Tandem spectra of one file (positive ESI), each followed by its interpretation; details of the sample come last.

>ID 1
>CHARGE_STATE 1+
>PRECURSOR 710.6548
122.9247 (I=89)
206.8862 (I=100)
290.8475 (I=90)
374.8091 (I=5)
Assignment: No annotation. RT 7.0 min. Collision energy 30.

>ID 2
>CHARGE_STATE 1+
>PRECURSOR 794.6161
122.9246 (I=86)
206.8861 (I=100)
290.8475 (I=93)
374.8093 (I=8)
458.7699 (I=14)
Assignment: No annotation. RT 7.0 min. Collision energy 30.

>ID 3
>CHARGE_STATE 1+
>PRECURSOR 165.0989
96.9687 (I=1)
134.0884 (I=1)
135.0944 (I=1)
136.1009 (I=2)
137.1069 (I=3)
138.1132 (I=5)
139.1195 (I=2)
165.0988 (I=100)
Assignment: Unknown. RT 7.0 min. Collision energy 30.

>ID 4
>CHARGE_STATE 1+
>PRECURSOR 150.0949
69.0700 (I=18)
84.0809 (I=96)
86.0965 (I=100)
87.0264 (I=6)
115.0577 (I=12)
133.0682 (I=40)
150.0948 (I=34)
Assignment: Likely formula C6H15NOS ([M+H]+, ion C6H16NOS+). Estimated probability 0.99. RT 7.0 min. Collision energy 30.
Structure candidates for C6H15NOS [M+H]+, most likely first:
- 5-methylsulfinylpentan-1-amine, CS(=O)CCCCCN: 0.32
- none of these: 0.68
Peak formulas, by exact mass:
- 69.0700 C5H9+
- 84.0809 C5H10N+
- 86.0965 C5H12N+
- 87.0264 C4H7S+
- 115.0577 C6H11S+
- 133.0682 C6H13OS+
- 150.0948 C6H16NOS+ precursor

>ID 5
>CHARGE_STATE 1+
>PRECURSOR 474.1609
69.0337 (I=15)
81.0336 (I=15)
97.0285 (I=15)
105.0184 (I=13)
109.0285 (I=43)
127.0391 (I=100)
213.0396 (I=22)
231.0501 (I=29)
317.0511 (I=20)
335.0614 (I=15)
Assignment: Ion formula C20H28NO12+; adduct and structure open. Estimated probability 1.00. RT 7.0 min. Collision energy 30.
Peak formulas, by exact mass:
- 69.0337 C4H5O+
- 81.0336 C5H5O+
- 97.0285 C5H5O2+
- 105.0184 C3H5O4+
- 109.0285 C6H5O2+
- 127.0391 C6H7O3+
- 213.0396 C9H9O6+
- 231.0501 C9H11O7+
- 317.0511 C12H13O10+
- 335.0614 C12H15O11+

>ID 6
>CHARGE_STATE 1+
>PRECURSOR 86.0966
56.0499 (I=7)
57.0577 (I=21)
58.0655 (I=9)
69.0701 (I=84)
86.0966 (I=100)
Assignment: Ion formula C5H12N+; adduct and structure open. Estimated probability 1.00. RT 7.0 min. Collision energy 30.
Peak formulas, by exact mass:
- 56.0499 C3H6N+
- 58.0655 C3H8N+
- 69.0701 C5H9+
- 86.0966 C5H12N+ precursor

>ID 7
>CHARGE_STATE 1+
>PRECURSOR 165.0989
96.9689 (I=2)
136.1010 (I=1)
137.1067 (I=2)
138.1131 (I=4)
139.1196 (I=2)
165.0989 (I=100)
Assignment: No confident match or formula. RT 7.0 min. Collision energy 30.

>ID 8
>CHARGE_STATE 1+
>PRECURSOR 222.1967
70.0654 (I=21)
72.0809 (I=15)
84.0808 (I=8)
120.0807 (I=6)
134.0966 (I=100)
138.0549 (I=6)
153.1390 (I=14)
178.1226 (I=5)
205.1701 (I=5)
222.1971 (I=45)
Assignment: Likely formula C13H23N3 ([M+H]+, ion C13H24N3+). Estimated probability 0.94. RT 7.1 min. Collision energy 30.
Peak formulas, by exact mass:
- 70.0654 C4H8N+
- 72.0809 C4H10N+
- 84.0808 C5H10N+
- 120.0807 C8H10N+
- 134.0966 C9H12N+
- 153.1390 C9H17N2+
- 205.1701 C13H21N2+
- 222.1971 C13H24N3+ precursor

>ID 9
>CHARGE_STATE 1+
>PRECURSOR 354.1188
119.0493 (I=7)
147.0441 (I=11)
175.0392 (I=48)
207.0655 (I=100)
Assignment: Ion formula C16H20NO8+; adduct and structure open. Estimated probability 1.00. RT 7.1 min. Collision energy 30.
Peak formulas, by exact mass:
- 119.0493 C8H7O+
- 147.0441 C9H7O2+
- 175.0392 C10H7O3+
- 207.0655 C11H11O4+

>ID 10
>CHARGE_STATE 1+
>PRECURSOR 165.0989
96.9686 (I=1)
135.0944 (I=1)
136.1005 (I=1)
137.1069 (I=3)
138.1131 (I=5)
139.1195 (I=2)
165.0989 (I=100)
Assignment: Not annotated. RT 7.1 min. Collision energy 30.

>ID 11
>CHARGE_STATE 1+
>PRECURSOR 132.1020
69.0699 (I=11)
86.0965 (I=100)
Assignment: Likely formula C6H13NO2 ([M+H]+, ion C6H14NO2+). Class: Carboxylic acids and derivatives. Estimated probability 0.92. RT 7.1 min. Collision energy 30.
Structure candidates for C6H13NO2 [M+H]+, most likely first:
- Isoleucine, CCC(C)C(N)C(=O)O: 0.30
- Leucine, CC(C)CC(N)C(=O)O: 0.13
- Norleucine, CCCCC(N)C(=O)O: 0.04
- none of these: 0.53
Peak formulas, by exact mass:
- 69.0699 C5H9+
- 86.0965 C5H12N+

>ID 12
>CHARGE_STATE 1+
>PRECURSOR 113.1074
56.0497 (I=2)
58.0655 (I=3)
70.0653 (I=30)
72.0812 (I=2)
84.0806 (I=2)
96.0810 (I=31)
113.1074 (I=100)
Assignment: Likely formula C6H12N2 ([M+H]+, ion C6H13N2+). Estimated probability 0.96. RT 7.1 min. Collision energy 30.
Peak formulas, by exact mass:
- 56.0497 C3H6N+
- 58.0655 C3H8N+
- 70.0653 C4H8N+
- 72.0812 C4H10N+
- 84.0806 C5H10N+
- 96.0810 C6H10N+
- 113.1074 C6H13N2+ precursor

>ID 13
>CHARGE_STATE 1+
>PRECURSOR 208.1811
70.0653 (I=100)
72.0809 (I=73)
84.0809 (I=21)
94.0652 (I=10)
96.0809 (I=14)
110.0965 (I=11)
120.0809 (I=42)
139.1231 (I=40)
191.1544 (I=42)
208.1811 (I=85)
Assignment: Ion formula C12H22N3+; adduct and structure open. Estimated probability 0.99. RT 7.1 min. Collision energy 30.
Peak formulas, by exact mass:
- 70.0653 C4H8N+
- 72.0809 C4H10N+
- 84.0809 C5H10N+
- 94.0652 C6H8N+
- 96.0809 C6H10N+
- 110.0965 C7H12N+
- 120.0809 C8H10N+
- 139.1231 C8H15N2+
- 191.1544 C12H19N2+
- 208.1811 C12H22N3+ precursor

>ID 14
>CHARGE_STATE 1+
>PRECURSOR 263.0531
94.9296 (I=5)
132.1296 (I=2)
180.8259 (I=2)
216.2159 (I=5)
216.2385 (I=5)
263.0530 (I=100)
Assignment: No confident match or formula. RT 7.2 min. Collision energy 30.

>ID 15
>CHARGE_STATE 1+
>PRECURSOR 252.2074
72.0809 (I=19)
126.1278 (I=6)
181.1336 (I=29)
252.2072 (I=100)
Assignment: Likely formula C14H25N3O ([M+H]+, ion C14H26N3O+). Estimated probability 0.88. RT 7.2 min. Collision energy 30.
Peak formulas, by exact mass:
- 72.0809 C4H10N+
- 126.1278 C8H16N+
- 181.1336 C10H17N2O+
- 252.2072 C14H26N3O+ precursor

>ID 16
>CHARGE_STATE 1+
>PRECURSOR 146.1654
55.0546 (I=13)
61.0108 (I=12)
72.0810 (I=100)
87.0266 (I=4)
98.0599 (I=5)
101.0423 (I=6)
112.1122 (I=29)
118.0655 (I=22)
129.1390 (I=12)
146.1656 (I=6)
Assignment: spermidine, C7H19N3, [M+H]+, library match (level 2). SMILES NCCCCNCCCN. (Organic nitrogen compounds / Organonitrogen compounds). RT 7.2 min. Collision energy 30.
Peak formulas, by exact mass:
- 55.0546 C4H7+
- 72.0810 C4H10N+ from *CCCCN
- 129.1390 C7H17N2+
- 146.1656 C7H20N3+ precursor

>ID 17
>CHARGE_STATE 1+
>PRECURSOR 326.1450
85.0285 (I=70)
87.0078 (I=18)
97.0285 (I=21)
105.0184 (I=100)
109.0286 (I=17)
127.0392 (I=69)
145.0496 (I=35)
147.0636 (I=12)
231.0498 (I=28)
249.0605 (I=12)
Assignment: Likely formula C12H20O9 ([M+NH4]+, ion C12H24NO9+). Class: Organooxygen compounds. Estimated probability 0.99. RT 7.2 min. Collision energy 30.
Structure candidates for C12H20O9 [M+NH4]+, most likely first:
- CC(C)OC1OC(COC(=O)CC(=O)O)C(O)C(O)C1O (in silico): 0.15
- CCCOC1OC(COC(=O)CC(=O)O)C(O)C(O)C1O (in silico): 0.07
- none of these: 0.78
Peak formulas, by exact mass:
- 85.0285 C4H5O2+
- 87.0078 C3H3O3+
- 97.0285 C5H5O2+
- 105.0184 C3H5O4+
- 109.0286 C6H5O2+
- 127.0392 C6H7O3+
- 145.0496 C6H9O4+
- 231.0498 C9H11O7+
- 249.0605 C9H13O8+

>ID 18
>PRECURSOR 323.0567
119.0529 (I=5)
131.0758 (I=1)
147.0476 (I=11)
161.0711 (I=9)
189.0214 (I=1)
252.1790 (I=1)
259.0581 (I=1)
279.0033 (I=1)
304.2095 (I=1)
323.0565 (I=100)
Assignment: No annotation. RT 7.2 min. Collision energy 30.

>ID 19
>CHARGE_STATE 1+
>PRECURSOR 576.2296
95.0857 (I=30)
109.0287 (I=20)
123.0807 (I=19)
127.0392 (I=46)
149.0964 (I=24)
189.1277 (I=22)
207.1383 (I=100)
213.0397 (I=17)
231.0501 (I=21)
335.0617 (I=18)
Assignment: Likely formula C25H34O14 ([M+NH4]+, ion C25H38NO14+). Estimated probability 0.99. RT 7.2 min. Collision energy 30.
Peak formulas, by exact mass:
- 95.0857 C7H11+
- 109.0287 C6H5O2+
- 123.0807 C8H11O+
- 127.0392 C6H7O3+
- 149.0964 C10H13O+
- 189.1277 C13H17O+
- 207.1383 C13H19O2+
- 213.0397 C9H9O6+
- 231.0501 C9H11O7+
- 335.0617 C12H15O11+

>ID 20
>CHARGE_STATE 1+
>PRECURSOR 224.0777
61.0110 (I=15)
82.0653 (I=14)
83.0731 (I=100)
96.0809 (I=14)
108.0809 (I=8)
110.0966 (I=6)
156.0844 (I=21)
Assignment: The ion is best explained as C8H18NO2S2+. RT 7.2 min. Collision energy 30.
Peak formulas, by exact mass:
- 61.0110 C2H5S+
- 82.0653 C5H8N+
- 96.0809 C6H10N+
- 108.0809 C7H10N+
- 110.0966 C7H12N+
- 156.0844 C8H14NS+

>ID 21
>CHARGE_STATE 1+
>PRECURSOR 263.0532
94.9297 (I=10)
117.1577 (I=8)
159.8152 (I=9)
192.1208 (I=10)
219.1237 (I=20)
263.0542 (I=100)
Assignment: Not annotated. RT 7.2 min. Collision energy 30.

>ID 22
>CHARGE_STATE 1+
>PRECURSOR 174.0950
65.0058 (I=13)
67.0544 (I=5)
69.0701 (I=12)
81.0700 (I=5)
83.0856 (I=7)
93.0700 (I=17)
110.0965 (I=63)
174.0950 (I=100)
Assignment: Ion formula C8H16NOS+; adduct and structure open. Estimated probability 1.00. RT 7.2 min. Collision energy 30.
Peak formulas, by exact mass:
- 65.0058 CH5OS+
- 67.0544 C5H7+
- 69.0701 C5H9+
- 81.0700 C6H9+
- 83.0856 C6H11+
- 93.0700 C7H9+
- 110.0965 C7H12N+
- 174.0950 C8H16NOS+ precursor

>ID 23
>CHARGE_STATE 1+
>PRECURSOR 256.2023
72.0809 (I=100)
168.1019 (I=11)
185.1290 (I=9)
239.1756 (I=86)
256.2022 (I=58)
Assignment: Likely formula C13H25N3O2 ([M+H]+, ion C13H26N3O2+). Estimated probability 0.76. RT 7.2 min. Collision energy 30.
Peak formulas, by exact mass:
- 72.0809 C4H10N+
- 168.1019 C9H14NO2+
- 185.1290 C9H17N2O2+
- 239.1756 C13H23N2O2+
- 256.2022 C13H26N3O2+ precursor

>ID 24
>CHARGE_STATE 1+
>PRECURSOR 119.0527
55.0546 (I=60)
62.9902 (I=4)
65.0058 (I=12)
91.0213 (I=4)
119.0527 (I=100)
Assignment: Ion formula C5H11OS+; adduct and structure open. Estimated probability 1.00. RT 7.3 min. Collision energy 30.
Peak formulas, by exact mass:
- 55.0546 C4H7+
- 62.9902 CH3OS+
- 65.0058 CH5OS+
- 91.0213 C3H7OS+
- 119.0527 C5H11OS+ precursor

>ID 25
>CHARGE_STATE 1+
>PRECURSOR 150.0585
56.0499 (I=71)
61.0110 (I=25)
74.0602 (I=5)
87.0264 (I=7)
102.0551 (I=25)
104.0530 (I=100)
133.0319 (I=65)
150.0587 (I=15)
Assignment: Methionine, C5H11NO2S, [M+H]+, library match (level 2). SMILES CSCCC(N)C(=O)O. Class: Organic acids and derivatives / Carboxylic acids and derivatives. RT 7.3 min. Collision energy 30.
Peak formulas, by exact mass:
- 56.0499 C3H6N+
- 61.0110 C2H5S+
- 74.0602 C3H8NO+
- 87.0264 C4H7S+
- 102.0551 C4H8NO2+
- 104.0530 C4H10NS+
- 133.0319 C5H9O2S+
- 150.0587 C5H12NO2S+ precursor

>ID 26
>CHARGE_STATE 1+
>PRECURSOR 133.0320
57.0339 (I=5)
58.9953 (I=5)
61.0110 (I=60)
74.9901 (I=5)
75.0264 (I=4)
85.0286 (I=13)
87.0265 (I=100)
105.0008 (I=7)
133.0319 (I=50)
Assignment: Ion formula C5H9O2S+; adduct and structure open. Class: Lactones. Estimated probability 1.00. RT 7.3 min. Collision energy 30.
Peak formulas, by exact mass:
- 57.0339 C3H5O+
- 58.9953 C2H3S+
- 61.0110 C2H5S+
- 74.9901 C2H3OS+
- 75.0264 C3H7S+
- 85.0286 C4H5O2+
- 87.0265 C4H7S+
- 105.0008 C3H5O2S+
- 133.0319 C5H9O2S+ precursor

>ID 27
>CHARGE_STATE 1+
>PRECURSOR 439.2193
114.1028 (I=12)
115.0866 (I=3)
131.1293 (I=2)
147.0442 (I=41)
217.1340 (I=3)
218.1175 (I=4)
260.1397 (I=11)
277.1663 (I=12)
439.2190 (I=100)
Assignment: Likely formula C20H30N4O7 ([M+H]+, ion C20H31N4O7+). Class: Organooxygen compounds. Estimated probability 0.99. RT 7.3 min. Collision energy 30.
Structure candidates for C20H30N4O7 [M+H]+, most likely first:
- N=C(N)NCCCCNC(=O)C=Cc1ccc(OC2OC(CO)C(O)C(O)C2O)cc1 (in silico): 0.21
- none of these: 0.79
Peak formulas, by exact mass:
- 114.1028 C5H12N3+
- 115.0866 C5H11N2O+
- 131.1293 C5H15N4+
- 147.0442 C9H7O2+
- 217.1340 C13H17N2O+
- 218.1175 C13H16NO2+
- 260.1397 C14H18N3O2+
- 277.1663 C14H21N4O2+
- 439.2190 C20H31N4O7+ precursor

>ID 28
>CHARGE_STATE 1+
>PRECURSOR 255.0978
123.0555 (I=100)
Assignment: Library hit: Nicotinamide riboside; C11H15N2O5; [M]+; NC(=O)c1ccc[n+](C2OC(CO)C(O)C2O)c1. Belongs to Organooxygen compounds. RT 7.3 min. Collision energy 30.
Peak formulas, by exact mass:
- 123.0555 C6H7N2O+

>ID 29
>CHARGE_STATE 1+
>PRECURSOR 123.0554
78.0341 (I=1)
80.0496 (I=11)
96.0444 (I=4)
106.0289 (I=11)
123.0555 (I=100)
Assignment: Ion formula C6H7N2O+; adduct and structure open. Class: Pyridines and derivatives. Possibly formed in the source. Estimated probability 1.00. RT 7.3 min. Collision energy 30.
Peak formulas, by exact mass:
- 78.0341 C5H4N+
- 80.0496 C5H6N+
- 96.0444 C5H6NO+
- 106.0289 C6H4NO+
- 123.0555 C6H7N2O+ precursor

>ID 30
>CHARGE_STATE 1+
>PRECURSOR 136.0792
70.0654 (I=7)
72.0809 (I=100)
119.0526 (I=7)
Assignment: Ion formula C5H14NOS+; adduct and structure open. Estimated probability 1.00. RT 7.3 min. Collision energy 30.
Peak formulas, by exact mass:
- 70.0654 C4H8N+
- 72.0809 C4H10N+
- 119.0526 C5H11OS+

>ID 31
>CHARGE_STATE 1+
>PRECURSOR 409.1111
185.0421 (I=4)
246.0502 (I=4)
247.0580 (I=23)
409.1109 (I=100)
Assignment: Likely formula C17H22O10 ([M+Na]+, ion C17H22NaO10+). Class: Organooxygen compounds. Estimated probability 1.00. RT 7.3 min. Collision energy 30.
Structure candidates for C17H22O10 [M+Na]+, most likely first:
- Sinapic acid O-glucoside, COc1cc(C=CC(=O)O)cc(OC)c1OC1OC(CO)C(O)C(O)C1O: 0.48
- Sinapoylhexoside, COc1cc(C=CC(=O)OC2OC(CO)C(O)C(O)C2O)cc(OC)c1O: 0.03
- none of these: 0.49
Peak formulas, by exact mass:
- 185.0421 C6H10NaO5+
- 246.0502 C11H11NaO5+•
- 247.0580 C11H12NaO5+
- 409.1109 C17H22NaO10+ precursor

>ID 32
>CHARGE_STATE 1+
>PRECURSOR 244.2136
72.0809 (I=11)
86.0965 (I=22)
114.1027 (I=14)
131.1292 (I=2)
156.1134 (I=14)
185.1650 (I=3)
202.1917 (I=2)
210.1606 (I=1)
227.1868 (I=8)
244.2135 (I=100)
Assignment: Likely formula C11H25N5O ([M+H]+, ion C11H26N5O+). Class: Carboxylic acids and derivatives. Estimated probability 0.99. RT 7.4 min. Collision energy 30.
Peak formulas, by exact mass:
- 72.0809 C4H10N+
- 86.0965 C5H12N+
- 114.1027 C5H12N3+
- 131.1292 C5H15N4+
- 156.1134 C7H14N3O+
- 185.1650 C10H21N2O+
- 202.1917 C10H24N3O+
- 227.1868 C11H23N4O+
- 244.2135 C11H26N5O+ precursor

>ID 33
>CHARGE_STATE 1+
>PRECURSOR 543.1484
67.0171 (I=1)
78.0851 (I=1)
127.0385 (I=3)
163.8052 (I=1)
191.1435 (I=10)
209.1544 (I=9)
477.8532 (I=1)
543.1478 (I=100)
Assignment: Unknown. RT 7.4 min. Collision energy 30.

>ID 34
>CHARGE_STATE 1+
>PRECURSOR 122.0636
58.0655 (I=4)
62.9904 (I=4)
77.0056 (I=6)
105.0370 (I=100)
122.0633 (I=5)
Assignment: Ion formula C4H12NOS+; adduct and structure open. Estimated probability 1.00. RT 7.4 min. Collision energy 30.
Peak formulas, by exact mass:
- 58.0655 C3H8N+
- 62.9904 CH3OS+
- 77.0056 C2H5OS+
- 105.0370 C4H9OS+
- 122.0633 C4H12NOS+ precursor

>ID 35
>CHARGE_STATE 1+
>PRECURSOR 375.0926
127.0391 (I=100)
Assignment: Likely formula C15H18O11 ([M+H]+, ion C15H19O11+). Estimated probability 0.99. RT 7.4 min. Collision energy 30.
Structure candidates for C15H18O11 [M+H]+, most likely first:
- Cc1occc(=O)c1OC1OC(COC(=O)CC(=O)O)C(O)C(O)C1O (in silico): 0.20
- none of these: 0.80
Peak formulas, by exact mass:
- 127.0391 C6H7O3+

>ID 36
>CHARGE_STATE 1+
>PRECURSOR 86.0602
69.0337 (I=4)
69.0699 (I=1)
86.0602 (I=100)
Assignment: Ion formula C4H8NO+; adduct and structure open. Estimated probability 1.00. RT 7.4 min. Collision energy 30.
Peak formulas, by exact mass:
- 69.0337 C4H5O+
- 86.0602 C4H8NO+ precursor

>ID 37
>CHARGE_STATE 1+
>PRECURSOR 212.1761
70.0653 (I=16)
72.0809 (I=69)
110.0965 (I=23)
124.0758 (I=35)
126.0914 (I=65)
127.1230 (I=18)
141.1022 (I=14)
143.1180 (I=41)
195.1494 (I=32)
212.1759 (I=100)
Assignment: Likely formula C11H21N3O ([M+H]+, ion C11H22N3O+). Estimated probability 0.86. RT 7.4 min. Collision energy 30.
Structure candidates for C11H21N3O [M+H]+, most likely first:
- C#CCC(=O)NCCCNCCCCN (in silico): 0.14
- none of these: 0.86
Peak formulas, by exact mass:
- 70.0653 C4H8N+
- 72.0809 C4H10N+
- 110.0965 C7H12N+
- 124.0758 C7H10NO+
- 126.0914 C7H12NO+
- 127.1230 C7H15N2+
- 141.1022 C7H13N2O+
- 143.1180 C7H15N2O+
- 195.1494 C11H19N2O+
- 212.1759 C11H22N3O+ precursor

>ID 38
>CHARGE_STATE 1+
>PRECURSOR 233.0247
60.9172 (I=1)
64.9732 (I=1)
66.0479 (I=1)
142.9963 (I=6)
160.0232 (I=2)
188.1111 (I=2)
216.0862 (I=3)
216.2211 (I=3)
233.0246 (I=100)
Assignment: Unknown. RT 7.4 min. Collision energy 30.

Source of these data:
Organism or sample type: Arabidopsis thaliana
Mass spectrometer: Thermo Q Exactive HF hybrid Orbitrap
Run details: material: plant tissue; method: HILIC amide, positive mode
Study: Arabidopsis Nit1 knockout metabolomics
